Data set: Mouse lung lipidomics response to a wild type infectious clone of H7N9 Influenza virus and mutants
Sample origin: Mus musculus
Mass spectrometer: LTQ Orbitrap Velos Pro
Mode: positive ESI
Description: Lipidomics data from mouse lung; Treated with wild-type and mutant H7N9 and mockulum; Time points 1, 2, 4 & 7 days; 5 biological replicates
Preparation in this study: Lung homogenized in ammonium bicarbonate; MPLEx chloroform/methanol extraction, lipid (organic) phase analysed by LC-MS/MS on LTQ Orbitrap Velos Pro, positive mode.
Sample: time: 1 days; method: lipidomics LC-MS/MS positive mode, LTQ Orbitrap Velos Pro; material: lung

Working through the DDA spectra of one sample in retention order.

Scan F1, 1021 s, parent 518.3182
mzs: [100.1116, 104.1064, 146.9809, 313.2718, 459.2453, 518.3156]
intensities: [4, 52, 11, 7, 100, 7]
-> Fragments: 459.2453 C21H41NaO7P+, 313.2718 C19H37O3+, 146.9809 C2H5NaO4P+, 104.1064 C5H14NO+. Lipid LPC 16:0 (C24H50NO7P, [M+Na]+); chains and positions are not fixed. (p = 0.97)

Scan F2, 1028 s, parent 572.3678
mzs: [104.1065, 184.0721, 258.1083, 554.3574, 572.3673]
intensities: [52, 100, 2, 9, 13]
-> Fragment formulas: 554.3574 C30H53NO6P+, 184.0721 C5H15NO4P+, 104.1065 C5H14NO+. LPC 22:4, C30H54NO7P, [M+H]+; lysophosphatidylcholine by its class-specific fragments.

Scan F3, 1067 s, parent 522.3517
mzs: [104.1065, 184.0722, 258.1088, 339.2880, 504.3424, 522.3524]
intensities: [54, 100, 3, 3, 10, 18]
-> Fragment formulas: 504.3424 C26H51NO6P+, 184.0722 C5H15NO4P+, 104.1065 C5H14NO+. [M+H]+ of LPC 18:1, C26H52NO7P (rule-based lipid annotation).

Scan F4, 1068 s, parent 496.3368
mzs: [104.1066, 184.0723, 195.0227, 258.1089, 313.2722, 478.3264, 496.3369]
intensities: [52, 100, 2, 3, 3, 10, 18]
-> Level 3: LPC 16:0 | C24H50NO7P | [M+H]+.

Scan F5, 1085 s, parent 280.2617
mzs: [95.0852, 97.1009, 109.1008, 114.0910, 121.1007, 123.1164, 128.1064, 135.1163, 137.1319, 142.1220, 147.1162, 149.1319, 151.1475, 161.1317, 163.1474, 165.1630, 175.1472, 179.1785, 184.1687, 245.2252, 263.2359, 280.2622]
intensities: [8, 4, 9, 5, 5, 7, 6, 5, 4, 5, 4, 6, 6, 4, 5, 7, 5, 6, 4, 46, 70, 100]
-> Composition C18H34NO+; not identified further. Class: Fatty Acyls. (p = 1.00)

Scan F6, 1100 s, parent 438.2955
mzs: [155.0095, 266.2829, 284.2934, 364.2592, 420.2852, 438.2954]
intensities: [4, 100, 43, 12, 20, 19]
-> [M+H]+ of LPE O-16:1, C21H44NO6P; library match, given at the level the spectrum supports. (ether lysophosphatidylethanolamine)

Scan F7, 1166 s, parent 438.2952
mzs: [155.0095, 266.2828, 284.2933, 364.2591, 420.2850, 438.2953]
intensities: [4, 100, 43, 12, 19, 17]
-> The precursor loses H2O (water) to 420.2850, C3H6O2 (methyl acetate or propionic acid) to 364.2591. [M+H]+ of LPE O-16:1, C21H44NO6P; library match, given at the level the spectrum supports. Double-bond position and branching are not determined. Compound class: ether lysophosphatidylethanolamine.

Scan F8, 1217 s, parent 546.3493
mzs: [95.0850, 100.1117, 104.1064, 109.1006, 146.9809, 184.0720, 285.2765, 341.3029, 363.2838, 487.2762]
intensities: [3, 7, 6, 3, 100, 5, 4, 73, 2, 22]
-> Level 3: C26H54NO7P | [M+Na]+ | LPC 18:0 or isomer. Branching and the place of the chain on the backbone are not determined. Class: lysophosphatidylcholine.

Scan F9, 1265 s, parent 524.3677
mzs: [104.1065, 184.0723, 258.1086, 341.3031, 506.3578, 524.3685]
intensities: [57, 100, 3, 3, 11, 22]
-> [M+H]+ of LPC 18:0, C26H54NO7P (rule-based lipid annotation).

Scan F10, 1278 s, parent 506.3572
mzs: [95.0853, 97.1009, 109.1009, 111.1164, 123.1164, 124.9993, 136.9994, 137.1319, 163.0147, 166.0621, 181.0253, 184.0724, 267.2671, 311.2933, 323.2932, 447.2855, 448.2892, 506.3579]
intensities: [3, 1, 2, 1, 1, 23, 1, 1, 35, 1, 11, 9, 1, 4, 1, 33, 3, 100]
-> C26H52NO6P, seen as [M+H]+: LPC O-18:2. Class: ether lysophosphatidylcholine.

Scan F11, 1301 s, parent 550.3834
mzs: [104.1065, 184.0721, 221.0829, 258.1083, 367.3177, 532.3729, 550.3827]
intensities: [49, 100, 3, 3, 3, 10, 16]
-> Main product ions: 184.0721 C5H15NO4P+, 104.1065 C5H14NO+. Lipid: LPC 20:1 (C28H56NO7P, [M+H]+). Double-bond position and branching are not determined.

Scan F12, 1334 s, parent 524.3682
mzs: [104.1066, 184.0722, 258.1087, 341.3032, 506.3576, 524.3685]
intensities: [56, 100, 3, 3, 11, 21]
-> Lipid: LPC 18:0 (C26H54NO7P, [M+H]+).

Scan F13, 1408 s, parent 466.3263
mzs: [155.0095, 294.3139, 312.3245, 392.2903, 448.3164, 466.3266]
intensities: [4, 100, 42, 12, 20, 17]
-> C23H49NO6P+; most likely C23H48NO6P as [M+H]+. No structure assigned. Class: Glycerophospholipids. (p = 0.98)

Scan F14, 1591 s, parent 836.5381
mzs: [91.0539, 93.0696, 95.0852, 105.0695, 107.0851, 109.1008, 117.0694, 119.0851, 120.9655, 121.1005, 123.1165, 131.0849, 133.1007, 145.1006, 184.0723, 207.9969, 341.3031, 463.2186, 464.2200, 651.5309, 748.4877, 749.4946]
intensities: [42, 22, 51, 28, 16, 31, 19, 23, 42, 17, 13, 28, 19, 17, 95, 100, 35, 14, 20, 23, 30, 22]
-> Fragments: 184.0723 C5H15NO4P+, 95.0852 C7H11+, 91.0539 C7H7+. Lipid PS 40:6 (C46H78NO10P, [M+H]+); chains and positions are not fixed. (p = 0.96)

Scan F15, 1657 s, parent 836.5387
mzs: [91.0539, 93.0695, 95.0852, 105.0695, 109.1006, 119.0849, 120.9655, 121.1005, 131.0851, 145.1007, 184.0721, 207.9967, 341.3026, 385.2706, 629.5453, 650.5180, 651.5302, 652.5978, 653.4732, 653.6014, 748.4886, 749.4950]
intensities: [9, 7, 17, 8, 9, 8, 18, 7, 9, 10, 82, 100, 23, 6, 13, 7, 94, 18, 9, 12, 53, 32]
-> C46H79NO10P+; most likely C46H78NO10P as [M+H]+. No structure assigned. Class: Glycerophospholipids. (p = 0.94)

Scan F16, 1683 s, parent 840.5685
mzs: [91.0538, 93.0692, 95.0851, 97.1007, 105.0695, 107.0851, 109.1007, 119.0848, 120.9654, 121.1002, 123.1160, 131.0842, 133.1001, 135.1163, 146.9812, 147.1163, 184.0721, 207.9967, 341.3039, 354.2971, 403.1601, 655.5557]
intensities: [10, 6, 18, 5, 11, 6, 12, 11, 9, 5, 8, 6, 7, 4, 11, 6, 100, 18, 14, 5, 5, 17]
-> C46H83NO10P+; most likely C46H82NO10P as [M+H]+. No structure assigned. Class: Glycerophospholipids. (p = 0.99)

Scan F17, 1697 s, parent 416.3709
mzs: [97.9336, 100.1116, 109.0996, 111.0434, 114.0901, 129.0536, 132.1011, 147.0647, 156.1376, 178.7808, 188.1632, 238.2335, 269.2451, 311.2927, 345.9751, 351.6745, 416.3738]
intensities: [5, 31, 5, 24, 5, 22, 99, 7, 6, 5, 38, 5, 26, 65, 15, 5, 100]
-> Peaks explained: 311.2927 C20H39O2+, 188.1632 C10H22NO2+, 132.1011 C6H14NO2+, 100.1116 C6H14N+. Best ion formula, uncertain: C24H50NO4+. (p = 0.52)

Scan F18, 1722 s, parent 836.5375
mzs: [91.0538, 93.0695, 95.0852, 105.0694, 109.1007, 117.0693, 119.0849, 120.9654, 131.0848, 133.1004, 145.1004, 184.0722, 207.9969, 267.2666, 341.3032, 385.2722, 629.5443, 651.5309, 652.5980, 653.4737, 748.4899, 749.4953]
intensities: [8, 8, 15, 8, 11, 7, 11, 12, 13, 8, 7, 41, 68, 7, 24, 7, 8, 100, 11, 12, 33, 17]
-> Fragment formulas: 748.4899 C42H71NO8P+, 341.3032 C21H41O3+, 184.0722 C5H15NO4P+, 95.0852 C7H11+. C46H79NO10P+; most likely C46H78NO10P as [M+H]+. No structure assigned. Class: Glycerophospholipids. (p = 0.97)

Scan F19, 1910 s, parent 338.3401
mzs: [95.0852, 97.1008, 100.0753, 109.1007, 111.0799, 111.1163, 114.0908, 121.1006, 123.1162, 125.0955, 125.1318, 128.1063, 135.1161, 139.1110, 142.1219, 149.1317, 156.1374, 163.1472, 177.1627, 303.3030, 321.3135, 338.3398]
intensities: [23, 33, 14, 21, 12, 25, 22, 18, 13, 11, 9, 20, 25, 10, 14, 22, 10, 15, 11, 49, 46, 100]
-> Fragment formulas: 321.3135 C22H41O+, 303.3030 C22H39+, 97.1008 C7H13+. C22H44NO+; most likely C22H43NO as [M+H]+. No structure assigned. Class: Fatty Acyls. (p = 0.97)

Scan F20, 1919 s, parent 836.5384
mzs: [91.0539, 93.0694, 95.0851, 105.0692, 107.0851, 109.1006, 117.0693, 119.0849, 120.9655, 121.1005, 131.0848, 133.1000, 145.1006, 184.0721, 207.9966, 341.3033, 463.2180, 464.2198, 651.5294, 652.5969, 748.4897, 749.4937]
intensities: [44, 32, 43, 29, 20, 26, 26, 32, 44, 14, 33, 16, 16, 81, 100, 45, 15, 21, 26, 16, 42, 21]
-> Main product ions: 341.3033 C21H41O3+, 184.0721 C5H15NO4P+. Lipid PS 40:6 (C46H78NO10P, [M+H]+); chains and positions are not fixed. (p = 0.95)

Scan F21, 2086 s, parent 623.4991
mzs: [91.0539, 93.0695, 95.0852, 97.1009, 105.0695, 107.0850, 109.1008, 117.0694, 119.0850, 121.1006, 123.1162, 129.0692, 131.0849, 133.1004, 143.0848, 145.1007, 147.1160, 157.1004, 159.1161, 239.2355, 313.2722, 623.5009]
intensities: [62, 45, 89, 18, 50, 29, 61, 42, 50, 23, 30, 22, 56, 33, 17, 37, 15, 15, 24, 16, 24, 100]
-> C41H67O4+; most likely C41H68O5 as [M+H-H2O]+. No structure assigned. Class: Glycerolipids. (p = 0.96)

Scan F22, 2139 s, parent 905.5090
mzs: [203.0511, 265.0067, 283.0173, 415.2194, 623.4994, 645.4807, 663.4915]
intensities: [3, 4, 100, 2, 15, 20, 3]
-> Lipid PI 38:6 (C47H79O13P, [M+Na]+); chains and positions are not fixed. (p = 0.98)

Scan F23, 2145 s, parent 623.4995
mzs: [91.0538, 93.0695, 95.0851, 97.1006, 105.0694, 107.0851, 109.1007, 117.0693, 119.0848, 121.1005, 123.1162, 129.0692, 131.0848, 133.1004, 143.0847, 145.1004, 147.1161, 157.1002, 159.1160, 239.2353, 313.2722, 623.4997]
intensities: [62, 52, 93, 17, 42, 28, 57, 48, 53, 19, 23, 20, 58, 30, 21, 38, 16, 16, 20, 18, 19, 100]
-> Assigned ions: 95.0851 C7H11+, 91.0538 C7H7+. C41H67O4+; most likely C41H68O5 as [M+H-H2O]+. No structure assigned. Class: Glycerolipids. (p = 0.96)

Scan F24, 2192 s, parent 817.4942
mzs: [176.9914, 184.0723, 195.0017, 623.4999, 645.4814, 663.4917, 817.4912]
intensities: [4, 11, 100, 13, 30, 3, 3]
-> Best ion formula, uncertain: C44H75NaO10P+.

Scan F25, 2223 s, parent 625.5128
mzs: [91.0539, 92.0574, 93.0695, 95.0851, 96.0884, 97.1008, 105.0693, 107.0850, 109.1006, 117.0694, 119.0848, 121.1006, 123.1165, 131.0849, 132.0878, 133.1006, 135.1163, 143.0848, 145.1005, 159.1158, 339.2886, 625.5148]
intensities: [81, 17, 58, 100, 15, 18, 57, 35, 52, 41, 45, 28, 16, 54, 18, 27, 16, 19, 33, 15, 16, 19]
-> Peaks explained: 95.0851 C7H11+, 93.0695 C7H9+, 91.0539 C7H7+. C41H69O4+; most likely C41H70O5 as [M+H-H2O]+. No structure assigned. Class: Glycerolipids. (p = 0.92)
